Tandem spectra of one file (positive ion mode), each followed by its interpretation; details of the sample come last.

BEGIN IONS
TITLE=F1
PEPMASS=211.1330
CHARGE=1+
211.132 318 C12H19O3+ (precursor)
194.127 104
193.122 735 C12H17O2+ (loss of H2O)
183.138 159 C11H19O2+ (loss of CO)
175.112 243 C12H15O+ (loss of 2 H2O)
165.128 355 C11H17O+ (loss of CH2O2)
152.115 88
151.112 137 C10H15O+ (loss of C2H4O2)
149.060 373 C9H9O2+ (loss of C3H10O)
147.117 186 C11H15+ (loss of CH2O2 + H2O)
135.080 102 C9H11O+ (loss of C3H8O2)
133.101 149 C10H13+ (loss of C2H6O3)
126.063 80
125.096 308 C8H13O+ (loss of C4H6O2)
125.060 999 C7H9O2+ (loss of C5H10O)
123.080 212 C8H11O+ (loss of C4H8O2)
121.101 89 C9H13+ (loss of C3H6O3)
121.065 167 C8H9O+ (loss of C4H10O2)
119.086 114 C9H11+ (loss of C3H8O3)
113.060 78 C6H9O2+ (loss of C6H10O)
107.086 141 C8H11+
105.070 126 C8H9+
105.034 229 C7H5O+
99.080 139 C6H11O+
99.044 127 C5H7O2+
97.065 182 C6H9O+
95.086 678 C7H11+
95.049 108 C6H7O+
93.070 189 C7H9+
83.086 82 C6H11+
81.070 240 C6H9+
81.034 131 C5H5O+
73.065 78 C4H9O+
71.049 326 C4H7O+
69.034 108 C4H5O+
67.055 74 C5H7+
END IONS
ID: The ion is C12H19O3+. Confidence 1.00. Eluted at 129 s.
Candidates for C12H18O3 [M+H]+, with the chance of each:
  Pestatheranone A, CCCC(=O)CCCC1=C(C)C(=O)OC1: 0.15
  not listed: 0.85

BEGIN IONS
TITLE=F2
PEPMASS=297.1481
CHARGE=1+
297.148 194 C19H21O3+ (precursor)
280.141 239
279.138 981 C19H19O2+ (loss of H2O)
262.131 127
261.127 531 C19H17O+ (loss of 2 H2O)
252.110 33
251.143 145 C18H19O+ (loss of CH2O2)
251.107 183 C17H15O2+ (loss of C2H6O)
250.099 65
246.104 36
243.117 31
239.106 68 C16H15O2+ (loss of C3H6O)
238.095 211
237.091 999 C16H13O2+ (loss of C3H8O)
235.112 35
233.132 45 C18H17+ (loss of CH2O2 + H2O)
233.096 121 C17H13O+ (loss of C2H8O2)
225.091 77 C15H13O2+ (loss of C4H8O)
224.115 46
224.079 69
223.111 240 C16H15O+ (loss of C3H6O2)
223.076 374 C15H11O2+ (loss of C4H10O)
221.096 107 C16H13O+ (loss of C3H8O2)
220.086 40
219.081 120 C16H11O+ (loss of C3H10O2)
212.079 62
211.076 401 C14H11O2+ (loss of C5H10O)
209.096 69 C15H13O+ (loss of C4H8O2)
205.065 53
199.075 111 C13H11O2+ (loss of C6H10O)
197.060 39
195.080 48 C14H11O+
183.081 77 C13H11O+
133.065 69 C9H9O+
99.080 121 C6H11O+
81.070 70 C6H9+
END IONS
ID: The ion is C19H21O3+. Confidence 1.00. Eluted at 143 s.

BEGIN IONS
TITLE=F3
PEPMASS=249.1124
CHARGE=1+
249.112 999 C14H17O4+ (precursor)
232.106 13
231.102 67 C14H15O3+ (loss of H2O)
221.118 32 C13H17O3+ (loss of CO)
219.102 20 C13H15O3+ (loss of CH2O)
217.085 12
216.079 29 C13H12O3+•
205.085 20 C12H13O3+ (loss of C2H4O)
204.078 88 C12H12O3+•
203.070 17 C12H11O3+ (loss of C2H6O)
199.075 26 C13H11O2+ (loss of CH6O2)
190.095 12
189.091 81 C12H13O2+ (loss of C2H4O2)
188.079 24
187.076 181 C12H11O2+ (loss of C2H6O2)
173.060 23 C11H9O2+ (loss of C3H8O2)
172.052 12
171.080 43 C12H11O+ (loss of C2H6O3)
170.073 22
163.112 15 C11H15O+ (loss of C3H2O3)
161.096 64 C11H13O+ (loss of C3H4O3)
160.084 23
159.081 217 C11H11O+ (loss of C3H6O3)
157.065 51 C11H9O+ (loss of C3H8O3)
145.065 25 C10H9O+
144.057 18
143.086 21 C11H11+
141.070 23 C11H9+
133.101 14 C10H13+
133.065 17 C9H9O+
132.089 12
131.086 100 C10H11+
129.070 63 C10H9+
128.062 18
111.081 13 C7H11O+
91.054 15 C7H7+
END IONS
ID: The ion is C14H17O4+. Confidence 1.00. Eluted at 145 s.

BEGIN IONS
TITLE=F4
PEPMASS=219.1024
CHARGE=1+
219.102 999 C13H15O3+ (precursor)
202.094 53
201.091 316 C13H13O2+ (loss of H2O)
195.067 49
191.107 64 C12H15O2+ (loss of CO)
190.095 128
189.091 866 C12H13O2+ (loss of CH2O)
186.063 127
177.057 41
175.075 97 C11H11O2+ (loss of C2H4O)
174.068 301 C11H10O2+•
170.073 49
169.065 86 C12H9O+ (loss of CH6O2)
164.049 47
163.075 22
161.097 26
160.084 29
159.117 19
159.081 250 C11H11O+ (loss of C2H4O2)
158.073 47
157.065 137 C11H9O+ (loss of C2H6O2)
145.065 18
141.070 114 C11H9+ (loss of C2H6O3)
131.086 187 C10H11+ (loss of C3H4O3)
129.070 112 C10H9+ (loss of C3H6O3)
105.034 52 C7H5O+
87.044 36 C4H7O2+
56.965 24
END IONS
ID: The ion is C13H15O3+. Confidence 1.00. Eluted at 148 s.

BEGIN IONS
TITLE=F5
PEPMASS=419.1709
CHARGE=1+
402.163 204
401.160 734 C22H25O7+ (loss of H2O)
369.133 159 C21H21O6+ (loss of CH6O2)
337.106 131 C20H17O5+ (loss of C2H10O3)
309.112 54 C19H17O4+
307.095 43 C19H15O4+
305.080 64 C19H13O4+
277.086 84
249.112 105 C14H17O4+
232.106 151
231.102 826 C14H15O3+
220.105 142
219.102 999 C13H15O3+
218.093 457 C13H14O3+•
217.086 500 C13H13O3+
216.079 163 C13H12O3+•
205.086 45 C12H13O3+
203.070 100 C12H11O3+
199.075 92 C13H11O2+
193.086 53 C11H13O3+
191.070 56 C11H11O3+
188.080 45
187.075 297 C12H11O2+
184.068 66
183.065 621 C9H11O4+
173.060 81 C11H9O2+
171.080 82 C12H11O+
170.073 57
167.070 149 C9H11O3+
159.081 164 C11H11O+
155.071 71 C8H11O3+
151.039 130 C8H7O3+
145.065 47 C10H9O+
131.086 81 C10H11+
123.044 183 C7H7O2+
95.049 108 C6H7O+
END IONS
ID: The ion is C22H27O8+. Confidence 1.00. Eluted at 148 s.

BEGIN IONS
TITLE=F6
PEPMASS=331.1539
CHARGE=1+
313.143 90 C19H21O4+ (loss of H2O)
288.130 69
287.127 353 C17H19O4+ (loss of C2H4O)
285.112 167 C17H17O4+ (loss of C2H6O)
281.117 43 C18H17O3+ (loss of CH6O2)
277.179 64
256.105 54
255.102 290 C16H15O3+ (loss of C3H8O2)
253.122 131 C17H17O2+ (loss of C2H6O3)
253.086 89 C16H13O3+ (loss of C3H10O2)
249.091 39
228.110 57
227.107 278 C15H15O2+
225.091 47 C15H13O2+
223.076 80
221.096 51 C16H13O+
221.060 50
195.081 121 C14H11O+
190.094 41
189.091 304 C12H13O2+
175.075 44 C11H11O2+
167.143 41 C11H19O+
165.091 43 C10H13O2+
163.075 211 C10H11O2+
161.060 49 C10H9O2+
157.065 88 C11H9O+
152.079 98
151.075 999 C9H11O2+
149.060 484 C9H9O2+
137.060 430 C8H9O2+
129.070 55 C10H9+
125.060 42 C7H9O2+
119.049 78 C8H7O+
107.049 41 C7H7O+
95.049 57 C6H7O+
91.054 64 C7H7+
END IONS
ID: The ion is C19H23O5+. Confidence 1.00. Eluted at 149 s.

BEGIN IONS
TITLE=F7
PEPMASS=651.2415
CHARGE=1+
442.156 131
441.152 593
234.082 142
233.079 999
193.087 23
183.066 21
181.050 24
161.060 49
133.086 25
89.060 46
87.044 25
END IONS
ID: Unassigned. Eluted at 150 s.

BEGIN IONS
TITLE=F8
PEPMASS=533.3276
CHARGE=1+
480.277 186 C26H42NO5S+ (loss of 2 H2O + NH3)
479.264 80
478.263 167
463.270 247
462.267 933 C26H40NO4S+ (loss of H9NO3)
461.255 88
460.251 289 C23H40O7S+•
353.247 124
337.251 309
336.241 181
335.237 492
319.241 139
318.230 82
317.226 203 C16H33N2O2S+
227.143 167 C16H19O+
225.164 82 C17H21+
217.082 83 C8H13N2O5+
213.164 94 C16H21+
211.148 121 C16H19+
209.133 111
208.064 263 C7H14NO4S+
199.148 214 C15H19+
185.132 109 C14H17+
161.133 131 C12H17+
159.117 185 C12H15+
157.101 85 C12H13+
148.004 105
147.117 80 C11H15+
133.086 98
126.022 999 C2H8NO3S+
121.101 89 C9H13+
107.086 97 C8H11+
95.086 103 C7H11+
93.070 89 C7H9+
89.060 205
81.070 99 C6H9+
END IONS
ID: Taurocholic acid, CC(CCC(=O)NCCS(=O)(=O)O)C1CCC2C3C(O)CC4CC(O)CCC4(C)C3CC(O)C12C or a close isomer (C26H45NO7S, [M+NH4]+). Class: Steroids and steroid derivatives. Confidence 0.93. Eluted at 152 s.
Candidates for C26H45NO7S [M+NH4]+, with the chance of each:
  Taurocholic acid, CC(CCC(=O)NCCS(=O)(=O)O)C1CCC2C3C(O)CC4CC(O)CCC4(C)C3CC(O)C12C: 0.20
  CC(CCC(=O)NCCS(=O)(=O)O)C1CCC2C3(O)CCC4CC(O)CCC4(C)C3CC(O)C12C: 0.10
  taurohyocholic acid, CC(CCC(=O)NCCS(=O)(=O)O)C1CCC2C3C(O)C(O)C4CC(O)CCC4(C)C3CCC12C: 0.07
  CC(CCC(=O)NCCS(=O)(=O)O)C1CCC2C3CC(O)C4CC(O)CCC4(C)C3CC(O)C12C: 0.05
  CC(CCC(=O)NCCS(=O)(=O)O)C1CCC2(O)C3C(O)CC4CC(O)CCC4(C)C3CCC12C: 0.05
  not listed: 0.53

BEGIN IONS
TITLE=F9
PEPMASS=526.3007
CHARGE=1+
428.315 104
354.134 107 C17H22O8+•
333.242 175 C21H33O3+
316.235 134
315.232 494 C21H31O2+
302.076 45
298.224 201
297.221 999 C21H29O+
280.213 68
279.210 297 C21H27+
255.211 61 C19H27+
255.175 51 C18H23O+
253.195 47 C19H25+
237.164 46 C18H21+
223.148 83 C17H19+
213.164 44 C16H21+
209.134 88 C16H17+
201.128 72 C14H17O+
159.117 163 C12H15+
157.101 57 C12H13+
151.112 49 C10H15O+
147.117 82 C11H15+
145.101 93 C11H13+
141.018 124 C6H5O4+
133.101 77 C10H13+
131.085 59 C10H11+
124.039 47
121.101 45 C9H13+
111.081 75 C7H11O+
109.101 59 C8H13+
107.086 45 C8H11+
95.085 52 C7H11+
89.060 80 C4H9O2+
85.065 114 C5H9O+
81.070 55 C6H9+
73.029 45 C3H5O2+
END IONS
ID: Ion C27H44NO9+, likely [M+NH4]+ of C27H40O9; structure open. Class: Steroids and steroid derivatives. Confidence 0.98. Eluted at 155 s.

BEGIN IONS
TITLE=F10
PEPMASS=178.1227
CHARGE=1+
178.123 999 C11H16NO+ (precursor)
149.012 20
133.101 15
133.065 11
121.101 19 C9H13+ (loss of C2H3NO)
121.029 13
120.053 44
119.086 12
119.049 439 C8H7O+ (loss of C3H9N)
107.086 10
107.049 12
105.070 10
105.034 15
95.086 11
93.070 9
91.054 109 C7H7+ (loss of C4H9NO)
81.070 10
73.029 42
59.074 17
58.066 185 C3H8N+
END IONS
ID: The ion is C11H16NO+. Confidence 1.00. Eluted at 157 s.
Candidates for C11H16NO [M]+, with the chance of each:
  (2-formylphenyl)methyl-trimethylazanium, C[N+](C)(C)Cc1ccccc1C=O: 0.16
  trimethyl(phenacyl)azanium, C[N+](C)(C)CC(=O)c1ccccc1: 0.09
  (3-formylphenyl)methyl-trimethylazanium, C[N+](C)(C)Cc1cccc(C=O)c1: 0.06
  not listed: 0.69

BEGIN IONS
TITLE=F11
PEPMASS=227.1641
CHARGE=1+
209.154 121 C13H21O2+ (loss of H2O)
209.118 94
191.143 78 C13H19O+ (loss of 2 H2O)
173.133 74 C13H17+ (loss of 3 H2O)
167.070 31
163.112 43 C11H15O+ (loss of C2H8O2)
153.091 116 C9H13O2+ (loss of C4H10O)
151.112 130 C10H15O+ (loss of C3H8O2)
149.133 43 C11H17+ (loss of C2H6O3)
149.060 79
145.102 38
135.080 44
133.101 127 C10H13+ (loss of C3H10O3)
128.079 82
127.112 50 C8H15O+
127.075 999 C7H11O2+
125.096 47 C8H13O+
123.081 149 C8H11O+
121.101 66 C9H13+
121.029 31
119.086 36
111.081 44 C7H11O+
109.101 121 C8H13+
109.065 48 C7H9O+
107.086 55 C8H11+
107.049 42 C7H7O+
99.081 114 C6H11O+
99.044 168 C5H7O2+
95.086 56 C7H11+
95.049 100 C6H7O+
93.070 101 C7H9+
85.065 55 C5H9O+
83.049 383 C5H7O+
81.070 71 C6H9+
71.050 83 C4H7O+
69.070 40 C5H9+
END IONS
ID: Ion C13H23O3+, likely [M+H]+ of C13H22O3; structure open. Confidence 0.97. Eluted at 157 s.

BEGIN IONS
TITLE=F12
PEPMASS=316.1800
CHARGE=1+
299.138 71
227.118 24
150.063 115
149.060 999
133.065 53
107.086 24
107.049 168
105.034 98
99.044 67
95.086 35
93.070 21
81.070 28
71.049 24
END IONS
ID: Unassigned. Eluted at 158 s.

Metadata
Source: Homo sapiens
Acquired on: Q Exactive
Method: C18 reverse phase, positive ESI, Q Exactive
Material: feces
Extract: ethanol-water (9:1)
Time: day 6
MassIVE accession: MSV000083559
